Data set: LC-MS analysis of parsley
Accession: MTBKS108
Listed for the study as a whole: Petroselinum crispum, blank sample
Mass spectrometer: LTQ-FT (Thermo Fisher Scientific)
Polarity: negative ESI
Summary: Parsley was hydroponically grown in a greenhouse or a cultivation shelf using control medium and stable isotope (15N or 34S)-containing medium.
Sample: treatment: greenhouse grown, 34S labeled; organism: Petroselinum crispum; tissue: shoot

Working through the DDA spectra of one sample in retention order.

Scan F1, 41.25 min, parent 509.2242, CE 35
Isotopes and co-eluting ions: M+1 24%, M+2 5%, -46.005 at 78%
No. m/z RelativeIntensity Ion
1 463.2187 100 C21H35O11- (CH2O2 lost)
2 464.2221 19
3 333.1923 15 C16H29O7- (C6H8O6 lost)
4 491.2147 14 C22H35O12- (H2O lost)
5 377.1812 10 C17H29O9- (C5H8O4 lost)
6 449.2032 9 C20H33O11- (C2H4O2 lost)
7 491.2829 5
8 175.0247 5 C6H7O6-
Annotation: Composition C22H37O13-; not identified further. Estimated probability 0.99.

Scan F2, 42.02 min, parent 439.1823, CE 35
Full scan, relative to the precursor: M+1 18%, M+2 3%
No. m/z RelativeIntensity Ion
1 439.1813 100 precursor
2 263.1496 42 C12H23O6- (C6H8O6 lost)
3 379.1603 37 C16H27O10- (C2H4O2 lost)
4 175.0245 12 C6H7O6-
5 377.1815 12 C17H29O9- (CH2O3 lost)
6 421.1720 10 C18H29O11- (H2O lost)
7 321.1542 5 C14H25O8- (C4H6O4 lost)
8 161.0453 4 C6H9O5-
9 157.0138 4 C6H5O5-
10 307.1757 4 C14H27O7- (C4H4O5 lost)
11 334.8766 4
12 409.2835 3
13 315.7428 3
14 359.1702 3 C17H27O8- (CH4O4 lost)
15 216.7588 2
16 303.1451 2 C14H23O7- (C4H8O5 lost)
17 263.1210 2
18 435.2499 2
Annotation: Composition C18H31O12-; not identified further. Estimated probability 1.00.

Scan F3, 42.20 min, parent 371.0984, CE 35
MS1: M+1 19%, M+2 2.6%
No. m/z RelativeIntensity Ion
1 249.0612 100 C9H13O8- (C7H6O2 lost)
2 353.0875 5 C16H17O9- (H2O lost)
Annotation: Composition C16H19O10-; not identified further. Estimated probability 0.99.

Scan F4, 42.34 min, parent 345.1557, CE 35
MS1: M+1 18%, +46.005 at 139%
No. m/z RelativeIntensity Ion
1 183.1027 100 C10H15O3- (C6H10O5 lost)
2 161.0456 65 C6H9O5- (C10H16O3 lost)
3 159.0302 6 C6H7O5- (C10H18O3 lost)
4 143.0350 6 C6H7O4-
5 267.1237 6 C14H19O5- (C2H6O3 lost)
Annotation: Composition C16H25O8-; not identified further. Estimated probability 0.99.

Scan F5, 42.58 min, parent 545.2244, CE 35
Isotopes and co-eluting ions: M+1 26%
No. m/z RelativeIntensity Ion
1 193.0353 100 C6H9O7-
2 337.0779 90 C12H17O11-
3 355.0887 28 C12H19O12- (C13H18O lost)
4 235.0461 17 C8H11O8-
5 417.1038 15 C17H21O12- (C8H16O lost)
6 418.1073 11
7 526.1865 10
8 399.0941 9 C17H19O11- (C8H18O2 lost)
9 401.1452 6 C18H25O10- (C7H12O3 lost)
10 502.2827 5
11 480.4503 5
Annotation: Composition C25H37O13-; not identified further. Estimated probability 0.94.
Structure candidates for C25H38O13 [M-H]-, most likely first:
  CC1=CC(=O)CC(C)(C)C1C=CC(C)OC1OC(CO)C(O)C(O)C1OC1OC(C(=O)O)C(O)C(O)C1O (0.19)
  CC1=CC(=O)CC(C)(C)C1C=CC(C)OC1OC(CO)C(OC2OC(C(=O)O)C(O)C(O)C2O)C(O)C1O (0.04)
  not listed (0.77)

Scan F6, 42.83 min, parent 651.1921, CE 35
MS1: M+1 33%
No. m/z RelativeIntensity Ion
1 325.0929 100 C15H17O8-
2 326.0964 31
3 327.0982 5
Annotation: Composition C30H35O16-; not identified further. Estimated probability 0.96.

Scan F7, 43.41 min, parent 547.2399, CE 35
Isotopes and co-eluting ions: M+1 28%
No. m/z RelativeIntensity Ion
1 371.2064 100 C19H31O7- (C6H8O6 lost)
2 487.2183 69 C23H35O11- (C2H4O2 lost)
3 529.2283 42 C25H37O12- (H2O lost)
4 526.1972 30
5 467.2336 16
6 480.4430 13
7 485.2364 12
8 175.0245 12 C6H7O6-
9 209.1544 11 C13H21O2-
10 511.2272 10
11 353.1956 9 C19H29O6- (C6H10O7 lost)
12 502.2881 9
13 267.3225 7
14 193.1686 5
15 484.9032 5
16 399.0948 4
17 365.7253 4
Annotation: Composition C25H39O13-; not identified further. Estimated probability 0.96.

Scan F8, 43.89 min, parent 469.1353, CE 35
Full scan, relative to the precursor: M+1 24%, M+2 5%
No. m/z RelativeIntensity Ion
1 325.0921 100 C15H17O8- (C6H8O4 lost)
2 326.0957 22
3 367.1028 16 C17H19O9- (C4H6O3 lost)
Annotation: Likely formula C21H26O12 ([M-H]-, ion C21H25O12-). Estimated probability 0.99.

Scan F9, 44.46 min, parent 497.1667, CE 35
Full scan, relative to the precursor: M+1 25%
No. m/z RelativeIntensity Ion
1 333.1186 100 C14H21O9- (C9H8O3 lost)
2 163.0398 65 C9H7O3-
3 479.1554 59 C23H27O11- (H2O lost)
4 189.0766 28 C8H13O5-
5 195.0662 24 C10H11O4-
6 325.0924 13 C15H17O8- (C8H12O4 lost)
7 273.0976 13 C12H17O7-
8 237.0769 13 C12H13O5-
9 480.4429 12
10 171.0660 11 C8H11O4-
11 315.1087 8 C14H19O8- (C9H10O4 lost)
12 177.0555 8 C10H9O3-
13 437.1440 7 C21H25O10- (C2H4O2 lost)
14 213.0764 7 C10H13O5-
15 219.0659 7 C12H11O4-
16 231.0875 5 C10H15O6-
17 480.1602 5
Annotation: Likely formula C23H30O12 ([M-H]-, ion C23H29O12-). Estimated probability 0.85.

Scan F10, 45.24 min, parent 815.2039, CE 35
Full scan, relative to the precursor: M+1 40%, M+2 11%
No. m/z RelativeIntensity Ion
1 653.1522 100 C32H29O15- (C6H10O5 lost)
2 552.5034 15
3 770.2111 12
4 334.8519 8
5 736.6636 8
6 480.4410 7
7 653.3770 5
8 356.7882 4
9 650.9952 4
Annotation: Composition C38H39O20-; not identified further. Estimated probability 0.98.

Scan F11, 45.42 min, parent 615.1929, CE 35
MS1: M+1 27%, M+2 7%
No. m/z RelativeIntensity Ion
1 571.2039 100 C26H35O14- (CO2 lost)
2 541.1576 86 C24H29O14- (C3H6O2 lost)
3 553.1934 85 C26H33O13- (CH2O3 lost)
4 399.0935 29 C17H19O11-
5 417.1039 23 C17H21O12- (C10H14O4 lost)
6 597.1840 17 C27H33O15- (H2O lost)
7 373.1140 11 C16H21O10-
8 285.0619 4 C12H13O8-
Annotation: Best ion formula, uncertain: C27H35O16-. Estimated probability 0.62.

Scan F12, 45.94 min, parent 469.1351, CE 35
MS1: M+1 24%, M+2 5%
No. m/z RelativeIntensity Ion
1 325.0922 100 C15H17O8- (C6H8O4 lost)
2 367.1028 34 C17H19O9- (C4H6O3 lost)
3 326.0958 17
4 407.1339 7 C20H23O9- (CH2O3 lost)
5 368.1061 6
6 163.0398 5 C9H7O3-
Annotation: Likely formula C21H26O12 ([M-H]-, ion C21H25O12-). Estimated probability 0.99.

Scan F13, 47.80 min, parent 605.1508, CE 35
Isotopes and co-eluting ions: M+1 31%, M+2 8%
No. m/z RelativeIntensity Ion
1 545.1293 100 C26H25O13- (C2H4O2 lost)
2 563.1402 48 C26H27O14- (C2H2O lost)
3 546.1334 31
4 269.0453 17 C15H9O5-
5 564.1433 13
Annotation: Composition C28H29O15-; not identified further. Likely class: Flavonoids. Estimated probability 0.99.

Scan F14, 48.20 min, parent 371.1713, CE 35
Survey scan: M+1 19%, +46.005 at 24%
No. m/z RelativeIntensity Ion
1 311.1498 100 C16H23O6- (C2H4O2 lost)
2 329.1606 32 C16H25O7- (C2H2O lost)
3 353.1604 8 C18H25O7- (H2O lost)
4 203.0562 7 C8H11O6- (C10H16O2 lost)
5 315.7280 5
6 161.0454 5 C6H9O5-
Annotation: Composition C18H27O8-; not identified further. Estimated probability 0.97.

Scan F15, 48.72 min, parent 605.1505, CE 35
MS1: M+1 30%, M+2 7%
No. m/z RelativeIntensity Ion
1 269.0452 100 C15H9O5-
2 563.1401 23 C26H27O14- (C2H2O lost)
3 473.1084 10 C23H21O11- (C5H8O4 lost)
4 270.0487 8
5 545.1299 8 C26H25O13- (C2H4O2 lost)
6 564.1436 5
Annotation: Composition C28H29O15-; not identified further. Estimated probability 1.00.

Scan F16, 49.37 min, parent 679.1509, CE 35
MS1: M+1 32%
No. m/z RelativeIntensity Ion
1 635.1608 100 C29H31O16- (CO2 lost)
2 636.1642 45
3 637.1699 14
Annotation: Composition C30H31O18-; not identified further. Estimated probability 0.97.
Structure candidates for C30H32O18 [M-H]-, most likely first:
  Kaempferol 3-(6G-malonylneohesperidoside), CC1OC(OC2C(Oc3c(-c4ccc(O)cc4)oc4cc(O)cc(O)c4c3=O)OC(COC(=O)CC(=O)O)C(O)C2O)C(O)C(O)C1O (0.10)
  Luteolin 7-(6''-malonylneohesperidoside), CC1OC(OC2C(Oc3cc(O)c4c(=O)cc(-c5ccc(O)c(O)c5)oc4c3)OC(COC(=O)CC(=O)O)C(O)C2O)C(O)C(O)C1O (0.04)
  not listed (0.86)

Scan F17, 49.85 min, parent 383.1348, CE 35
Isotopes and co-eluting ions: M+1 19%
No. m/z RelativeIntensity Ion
1 179.0714 100 C10H11O3-
2 341.1241 97 C16H21O8- (C2H2O lost)
3 323.1136 73 C16H19O7- (C2H4O2 lost)
4 164.0480 18 C9H8O3-•
5 342.1275 14
6 324.1171 11
7 180.0747 9
Annotation: Composition C18H23O9-; not identified further. Estimated probability 0.92.

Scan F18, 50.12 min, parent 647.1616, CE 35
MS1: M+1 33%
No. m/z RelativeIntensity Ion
1 587.1403 100 C28H27O14- (C2H4O2 lost)
2 605.1504 70 C28H29O15- (C2H2O lost)
3 588.1436 60
4 606.1541 38
Annotation: Composition C30H31O16-; not identified further. Estimated probability 0.98.

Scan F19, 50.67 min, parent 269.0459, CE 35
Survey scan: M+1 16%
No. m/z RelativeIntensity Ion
1 269.0455 100 precursor
2 225.0557 3 C14H9O3- (CO2 lost)
3 197.0607 2 C13H9O2- (C2O3 lost)
4 227.0349 1 C13H7O4- (C2H2O lost)
5 201.0556 1
6 183.0451 1 C12H7O2- (C3H2O3 lost)
7 181.0658 1 C13H9O- (C2O4 lost)
8 224.0481 1 C14H8O3-•
9 196.0527 1 C13H8O2-•
Annotation: Composition C15H9O5-; not identified further. Possibly formed in the source. Estimated probability 1.00.

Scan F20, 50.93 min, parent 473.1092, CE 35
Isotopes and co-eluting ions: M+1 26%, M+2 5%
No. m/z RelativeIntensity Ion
1 269.0452 100 C15H9O5-
2 268.0374 47 C15H8O5-•
3 311.0555 16 C17H11O6- (C6H10O5 lost)
4 473.1086 7 precursor
5 413.0870 5 C21H17O9- (C2H4O2 lost)
6 283.0605 5 C16H11O5- (C7H10O6 lost)
7 341.0659 5 C18H13O7- (C5H8O4 lost)
Annotation: Composition C23H21O11-; not identified further. Estimated probability 1.00.

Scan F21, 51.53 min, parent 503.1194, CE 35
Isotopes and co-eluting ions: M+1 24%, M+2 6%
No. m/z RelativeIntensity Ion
1 488.0963 100 C23H20O12-•
2 299.0561 19 C16H11O6-
3 298.0481 8
Annotation: Likely formula C24H24O12 ([M-H]-, ion C24H23O12-). Estimated probability 0.98.

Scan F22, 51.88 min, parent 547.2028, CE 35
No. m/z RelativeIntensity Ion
1 241.1083 100 C12H17O5-
2 253.0508 97 C15H9O4-
3 199.0975 94 C10H15O4-
4 269.0457 86 C15H9O5-
5 325.1293 77 C16H21O7-
6 385.1502 70 C18H25O9- (C6H10O5 lost)
7 487.1829 37 C22H31O12- (C2H4O2 lost)
8 263.0774 33 C10H15O8-
9 427.1606 29 C20H27O10- (C4H8O4 lost)
10 415.1031 22 C21H19O9- (C3H16O5 lost)
11 254.0542 15
12 529.1949 14 C24H33O13- (H2O lost)
13 203.0558 14 C8H11O6-
14 469.1729 14 C22H29O11- (C2H6O3 lost)
15 213.1133 12 C11H17O4-
16 307.1190 11 C16H19O6-
17 403.1612 11 C18H27O10- (C6H8O4 lost)
18 242.1118 11
19 270.0490 10
20 445.1718 10 C20H29O11- (C4H6O3 lost)
21 504.1239 9
22 511.1810 9 C24H31O12- (2 H2O lost)
Annotation: Composition C24H35O14-; not identified further. Estimated probability 0.99.

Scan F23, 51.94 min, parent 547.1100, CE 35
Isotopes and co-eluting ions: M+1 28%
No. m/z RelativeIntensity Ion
1 503.1197 100 C24H23O12- (CO2 lost)
2 269.0458 62 C15H9O5-
3 504.1237 59
4 199.0975 57 C10H15O4-
5 253.0508 54 C15H9O4-
6 241.1084 52
7 487.1830 46
8 325.1294 45
9 299.0564 44 C16H11O6-
10 385.1504 41
11 505.1931 35
12 415.1037 24 C21H19O9- (C4H4O5 lost)
13 427.1617 19
14 263.0773 17 C10H15O8-
15 529.1932 14
16 307.1191 11
17 300.0594 10
18 506.1955 9
19 270.0491 9
20 488.1870 9
21 403.1613 8
22 511.1834 7
Annotation: Likely formula C25H24O14 ([M-H]-, ion C25H23O14-). Estimated probability 0.99.

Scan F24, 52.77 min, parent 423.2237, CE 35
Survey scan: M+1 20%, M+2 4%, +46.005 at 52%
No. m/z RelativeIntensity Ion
1 291.1812 100 C14H27O6- (C5H8O4 lost)
Annotation: Likely formula C19H36O10 ([M-H]-, ion C19H35O10-). Estimated probability 0.70.
Structure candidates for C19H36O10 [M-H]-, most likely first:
  CCCCCCCCOC1OC(COC2OCC(O)C(O)C2O)C(O)C(O)C1O (0.10)
  CCCCCCCCOC1OC(CO)C(O)C(O)C1OC1OCC(O)C(O)C1O (0.04)
  not listed (0.86)

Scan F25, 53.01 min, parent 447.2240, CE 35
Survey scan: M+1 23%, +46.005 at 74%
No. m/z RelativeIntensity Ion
1 315.1813 100 C16H27O6- (C5H8O4 lost)
2 447.2243 69 precursor
3 149.0455 23 C5H9O5-
4 191.0562 11 C7H11O6-
5 161.0456 10 C6H9O5-
6 179.0562 9 C6H11O6-
7 293.0887 8 C11H17O9- (C10H18O lost)
8 339.0724 6
9 409.2666 5
10 251.0774 4 C9H15O8- (C12H20O2 lost)
Annotation: Likely formula C21H36O10 ([M-H]-, ion C21H35O10-). Estimated probability 0.93.
Structure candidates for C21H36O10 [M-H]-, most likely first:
  CC1(C)C2CCC1(C)C(OC1OC(COC3OCC(O)(CO)C3O)C(O)C(O)C1O)C2 (0.06)
  CC1(C)C2CCC(COC3OC(COC4OCC(O)(CO)C4O)C(O)C(O)C3O)C1C2 (0.05)
  Linalyl beta-vicianoside, C=CC(C)(CCC=C(C)C)OC1OC(COC2OCC(O)C(O)C2O)C(O)C(O)C1O (0.04)
  not listed (0.85)
